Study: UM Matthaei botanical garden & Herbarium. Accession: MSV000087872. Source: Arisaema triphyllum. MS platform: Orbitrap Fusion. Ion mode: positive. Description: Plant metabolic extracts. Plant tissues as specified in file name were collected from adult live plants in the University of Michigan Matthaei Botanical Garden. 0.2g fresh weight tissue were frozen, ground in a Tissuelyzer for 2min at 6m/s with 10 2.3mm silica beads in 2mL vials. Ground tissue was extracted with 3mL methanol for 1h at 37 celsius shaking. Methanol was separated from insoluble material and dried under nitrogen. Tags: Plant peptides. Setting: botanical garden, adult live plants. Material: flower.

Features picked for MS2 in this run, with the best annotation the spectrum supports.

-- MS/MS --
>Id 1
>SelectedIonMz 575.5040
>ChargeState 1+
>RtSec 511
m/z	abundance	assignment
57.0706	18	C4H9+
67.0550	21	C5H7+
69.0705	12	C5H9+
71.0861	16	C5H11+
81.0704	29	C6H9+
83.0861	17	C6H11+
85.1016	11	C6H13+
95.0860	31	C7H11+
97.1016	12	C7H13+
107.0857	5	C8H11+
109.1015	21	C8H13+
121.1014	5	C9H13+
123.1169	13	C9H15+
135.1166	5	C10H15+
137.1325	8	C10H17+
239.2370	9	C16H31O+
263.2374	8	C18H31O+
575.5026	100	precursor
Assignment: Likely formula C37H68O5 ([M+H-H2O]+, ion C37H67O4+). Class: Glycerolipids.

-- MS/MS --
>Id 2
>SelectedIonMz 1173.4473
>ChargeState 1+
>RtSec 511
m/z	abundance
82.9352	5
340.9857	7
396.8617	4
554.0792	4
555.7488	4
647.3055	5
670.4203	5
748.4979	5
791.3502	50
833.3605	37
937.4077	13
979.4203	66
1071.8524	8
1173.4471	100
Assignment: Unassigned.

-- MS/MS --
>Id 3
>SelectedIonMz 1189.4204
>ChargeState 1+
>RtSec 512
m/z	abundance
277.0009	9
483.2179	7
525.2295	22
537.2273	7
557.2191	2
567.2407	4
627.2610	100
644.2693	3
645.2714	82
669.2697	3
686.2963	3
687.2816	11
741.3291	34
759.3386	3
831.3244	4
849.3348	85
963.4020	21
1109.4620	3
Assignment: Unknown.

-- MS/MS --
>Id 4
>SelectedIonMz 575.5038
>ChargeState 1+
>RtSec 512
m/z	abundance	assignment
57.0706	21	C4H9+
67.0549	21	C5H7+
69.0705	11	C5H9+
71.0862	20	C5H11+
81.0705	31	C6H9+
83.0861	18	C6H11+
85.1017	16	C6H13+
93.0704	6	C7H9+
95.0859	32	C7H11+
97.1015	13	C7H13+
107.0858	7	C8H11+
109.1014	24	C8H13+
121.1013	6	C9H13+
123.1169	17	C9H15+
133.1009	5	C10H13+
239.2363	10	C16H31O+
263.2380	11
575.5032	100	precursor
Assignment: Likely formula C37H68O5 ([M+H-H2O]+, ion C37H67O4+). Class: Glycerolipids.

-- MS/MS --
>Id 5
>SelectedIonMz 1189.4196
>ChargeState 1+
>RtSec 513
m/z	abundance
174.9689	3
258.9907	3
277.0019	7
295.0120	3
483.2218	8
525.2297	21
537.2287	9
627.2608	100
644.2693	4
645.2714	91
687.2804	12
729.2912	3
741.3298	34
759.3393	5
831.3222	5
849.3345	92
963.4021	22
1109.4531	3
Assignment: Unknown.

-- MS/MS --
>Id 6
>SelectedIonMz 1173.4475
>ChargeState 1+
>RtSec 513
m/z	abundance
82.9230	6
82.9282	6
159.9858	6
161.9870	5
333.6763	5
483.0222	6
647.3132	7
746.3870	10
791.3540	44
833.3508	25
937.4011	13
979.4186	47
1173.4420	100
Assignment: No confident match or formula.

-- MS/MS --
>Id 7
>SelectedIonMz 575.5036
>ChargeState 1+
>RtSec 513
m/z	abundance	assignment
57.0707	22	C4H9+
67.0549	20	C5H7+
69.0706	12	C5H9+
71.0862	17	C5H11+
81.0704	34	C6H9+
83.0860	15	C6H11+
85.1016	10	C6H13+
93.0705	5	C7H9+
95.0859	31	C7H11+
97.1015	11	C7H13+
109.1015	19	C8H13+
111.1171	5	C8H15+
121.1012	8	C9H13+
123.1170	14	C9H15+
137.1325	7	C10H17+
239.2360	10	C16H31O+
263.2366	6	C18H31O+
575.5027	100	precursor
Assignment: Likely formula C37H68O5 ([M+H-H2O]+, ion C37H67O4+). Class: Glycerolipids.

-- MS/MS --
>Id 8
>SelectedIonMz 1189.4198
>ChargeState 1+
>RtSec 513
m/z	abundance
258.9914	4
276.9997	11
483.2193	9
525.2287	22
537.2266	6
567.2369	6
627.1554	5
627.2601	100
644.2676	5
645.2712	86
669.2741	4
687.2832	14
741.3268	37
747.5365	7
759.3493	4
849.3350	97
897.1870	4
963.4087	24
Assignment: Unassigned.
